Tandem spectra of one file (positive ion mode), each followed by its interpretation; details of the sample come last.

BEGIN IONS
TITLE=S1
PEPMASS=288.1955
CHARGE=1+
96.0813 5 C6H10N+
150.1278 27 C10H16N+
158.0962 1 C11H12N+
161.0958 2 C11H13O+
199.1326 3
212.1434 2 C15H18N+
253.1059 1
253.1435 1
270.1503 1
270.1856 1 C18H24NO+
288.1958 100 C18H26NO2+ precursor
END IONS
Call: Composition C18H26NO2+; not identified further. Elutes at 263 s.

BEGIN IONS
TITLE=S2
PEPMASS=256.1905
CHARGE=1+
81.0692 2 C6H9+
93.0691 3 C7H9+
95.0484 2 C6H7O+
95.0858 2 C7H11+
105.0701 2 C8H9+
107.0845 2
119.0857 2 C9H11+
124.0759 4 C7H10NO+
133.1010 2
154.1225 4 C9H16NO+
179.1067 3 C11H15O2+
184.0968 2 C9H14NO3+
220.1696 7 C14H22NO+
221.1174 4
238.1059 2
238.1427 2
238.1800 42 C14H24NO2+
239.1275 4
256.1909 100 C14H26NO3+ precursor
END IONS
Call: C14H26NO3+; most likely C14H25NO3 as [M+H]+. No structure assigned. Elutes at 264 s.

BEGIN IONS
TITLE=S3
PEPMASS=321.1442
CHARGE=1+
95.0496 8 C6H7O+
107.0860 7 C8H11+
109.0653 8 C7H9O+
122.0602 21 C7H8NO+
124.0758 7 C7H10NO+
136.0756 16 C8H10NO+
138.0913 14 C8H12NO+
145.1008 7 C11H13+
157.1011 7 C12H13+
164.0705 100 C9H10NO2+
166.0495 10 C8H8NO3+
171.1166 7 C13H15+
173.0966 8 C12H13O+
182.0812 58 C9H12NO3+
187.1118 10 C13H15O+
215.1057 9
230.1177 9 C14H16NO2+
243.1344 8
244.0970 7 C14H14NO3+
257.1151 8
257.1519 11
258.1123 25 C15H16NO3+
275.1328 10
285.1497 10
286.1073 27 C16H16NO4+
303.1309 29
303.1638 20
304.1177 72 C16H18NO5+
END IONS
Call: Composition C16H21N2O5+; not identified further. Elutes at 265 s.

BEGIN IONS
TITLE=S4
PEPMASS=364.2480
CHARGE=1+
97.0653 7 C6H9O+
99.0445 3 C5H7O2+
99.0807 3 C6H11O+
100.0762 7 C5H10NO+
105.0702 3 C8H9+
107.0858 3 C8H11+
109.0650 2 C7H9O+
119.0853 1 C9H11+
120.0812 2 C8H10N+
123.0807 2 C8H11O+
124.0761 1 C7H10NO+
141.0910 12 C8H13O2+
171.1167 4 C13H15+
190.1227 7 C12H16NO+
206.1538 11 C13H20NO+
208.1332 1 C12H18NO2+
320.2223 2 C19H30NO3+
326.2690 1
328.0664 2
328.1565 2
329.1350 2
346.0786 1
346.1310 2
346.1667 5
346.2019 2
346.2395 2
347.1547 3
364.2490 100 C21H34NO4+ precursor
END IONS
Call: Composition C21H34NO4+; not identified further. Elutes at 267 s.

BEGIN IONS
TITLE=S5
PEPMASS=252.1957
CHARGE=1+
96.0812 5 C6H10N+
121.1012 2
124.0760 2 C7H10NO+
150.0911 3 C9H12NO+
152.1065 2 C9H14NO+
154.1227 48 C9H16NO+
164.1062 2
168.1016 2 C9H14NO2+
170.1175 13 C9H16NO2+
206.1168 4
220.1695 2 C14H22NO+
224.0109 5
234.1124 7
234.1481 5
234.1850 5 C15H24NO+
252.1959 100 C15H26NO2+ precursor
END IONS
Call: Composition C15H26NO2+; not identified further. Elutes at 268 s.

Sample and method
Source given for the study: environmental samples
Mass spectrometer: Q Exactive
Dose: 10 ng
Time: 20 h
Setting: coastal seawater pier
Treatment: xenobiotic mix spike
Material: seawater extracted on PPL resin
Storage ph: 7
Data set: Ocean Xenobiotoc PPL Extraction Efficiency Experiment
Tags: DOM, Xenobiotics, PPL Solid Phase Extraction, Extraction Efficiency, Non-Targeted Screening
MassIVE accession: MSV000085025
